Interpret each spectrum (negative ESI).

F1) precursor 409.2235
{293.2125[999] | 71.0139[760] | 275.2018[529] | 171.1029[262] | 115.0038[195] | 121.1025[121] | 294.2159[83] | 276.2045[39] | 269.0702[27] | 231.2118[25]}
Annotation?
Ion formula C22H33O7-; adduct and structure open. CE 27.5.
Peak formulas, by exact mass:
- m/z 293.2125 C18H29O3- (C4H4O4 lost)
- m/z 275.2018 C18H27O2- (C4H6O5 lost)
- m/z 171.1029 C9H15O3-
- m/z 121.1025 C9H13-
- m/z 115.0038 C4H3O4-
- m/z 71.0139 C3H3O2-

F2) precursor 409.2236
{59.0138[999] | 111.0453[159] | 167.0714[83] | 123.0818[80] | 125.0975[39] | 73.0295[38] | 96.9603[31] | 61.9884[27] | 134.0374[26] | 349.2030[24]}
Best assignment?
Likely formula C22H34O7 ([M-H]-, ion C22H33O7-). CE 27.5.
Structure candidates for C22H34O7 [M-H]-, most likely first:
- Forskolin, C=CC1(C)CC(=O)C2(O)C(C)(O1)C(OC(C)=O)C(O)C1C(C)(C)CCC(O)C12C (30%)
- Isoforskolin, C=CC1(C)CC(=O)C2(O)C(C)(O1)C(O)C(OC(C)=O)C1C(C)(C)CCC(O)C12C (16%)
- C=CC1(C)CC(=O)C2(O)C(C)(CC(O)C3C(C)(C)CCC(O)(OC(C)=O)C32C)O1 (4%)
- C=CC1(C)CC(=O)C2(O1)C(C)(O)C(OC(C)=O)C(O)C1C(C)(C)CCC(O)C12C (3%)
- not listed (47%)
Peak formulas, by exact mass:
- m/z 167.0714 C9H11O3-
- m/z 123.0818 C8H11O-
- m/z 111.0453 C6H7O2-
- m/z 59.0138 C2H3O2-

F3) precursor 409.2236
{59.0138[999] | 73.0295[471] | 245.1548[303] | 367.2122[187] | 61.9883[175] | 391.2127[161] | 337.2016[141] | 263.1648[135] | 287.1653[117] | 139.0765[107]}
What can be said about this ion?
Ion formula C22H33O7-; adduct and structure open. Likely class: Prenol lipids. CE 27.5.
Peak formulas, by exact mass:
- m/z 391.2127 C22H31O6- (H2O lost)
- m/z 367.2122 C20H31O6- (C2H2O lost)
- m/z 337.2016 C19H29O5- (C3H4O2 lost)
- m/z 287.1653 C18H23O3- (C4H10O4 lost)
- m/z 263.1648 C16H23O3- (C6H10O4 lost)
- m/z 245.1548 C16H21O2- (C6H12O5 lost)
- m/z 139.0765 C8H11O2-
- m/z 73.0295 C3H5O2-
- m/z 59.0138 C2H3O2-

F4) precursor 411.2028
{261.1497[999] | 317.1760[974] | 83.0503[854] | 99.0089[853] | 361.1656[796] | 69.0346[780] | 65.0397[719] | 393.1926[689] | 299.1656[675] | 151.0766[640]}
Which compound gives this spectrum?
Likely formula C21H32O8 ([M-H]-, ion C21H31O8-). CE 27.5.
Peak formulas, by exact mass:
- m/z 393.1926 C21H29O7- (H2O lost)
- m/z 361.1656 C20H25O6- (CH6O2 lost)
- m/z 317.1760 C19H25O4- (C2H6O4 lost)
- m/z 299.1656 C19H23O3- (C2H8O5 lost)
- m/z 261.1497 C16H21O3- (C5H10O5 lost)
- m/z 151.0766 C9H11O2-
- m/z 99.0089 C4H3O3-
- m/z 83.0503 C5H7O-
- m/z 69.0346 C4H5O-
- m/z 65.0397 C5H5-

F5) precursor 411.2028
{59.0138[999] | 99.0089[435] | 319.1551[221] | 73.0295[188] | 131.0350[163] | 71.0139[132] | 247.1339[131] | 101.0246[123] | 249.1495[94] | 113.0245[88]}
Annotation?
Likely formula C21H32O8 ([M-H]-, ion C21H31O8-). CE 27.5.
Structure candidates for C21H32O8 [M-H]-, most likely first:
- CC(=O)OCC1OC(OC(C)C=CC2C(C)=CC(=O)CC2(C)C)C(O)C(O)C1O (29%)
- CC(=O)OC1C(OC(C)C=CC2C(C)=CC(=O)CC2(C)C)OC(CO)C(O)C1O (in silico) (3%)
- not listed (68%)
Peak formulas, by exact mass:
- m/z 319.1551 C18H23O5- (C3H8O3 lost)
- m/z 249.1495 C15H21O3- (C6H10O5 lost)
- m/z 247.1339 C15H19O3- (C6H12O5 lost)
- m/z 131.0350 C5H7O4-
- m/z 113.0245 C5H5O3-
- m/z 101.0246 C4H5O3-
- m/z 99.0089 C4H3O3-
- m/z 73.0295 C3H5O2-
- m/z 71.0139 C3H3O2-
- m/z 59.0138 C2H3O2-

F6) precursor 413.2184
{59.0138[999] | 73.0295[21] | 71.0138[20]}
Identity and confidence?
Ion formula C21H33O8-; adduct and structure open. CE 27.5.
Peak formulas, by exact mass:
- m/z 59.0138 C2H3O2-

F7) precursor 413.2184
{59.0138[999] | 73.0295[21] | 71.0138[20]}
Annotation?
Ion formula C21H33O8-; adduct and structure open. CE 27.5.
Peak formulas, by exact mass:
- m/z 59.0138 C2H3O2-

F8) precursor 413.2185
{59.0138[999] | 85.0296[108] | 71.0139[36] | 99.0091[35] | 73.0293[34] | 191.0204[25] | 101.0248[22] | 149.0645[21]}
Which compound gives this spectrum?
Ion formula C21H33O8-; adduct and structure open. CE 27.5.
Peak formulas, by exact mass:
- m/z 85.0296 C4H5O2-
- m/z 59.0138 C2H3O2-

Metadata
Species named by the depositors: Leonurus japonicus
MS platform: Q Exactive
Title: Reference metabolome of Leonurus japonicus, several tissues, redundant spectra removed
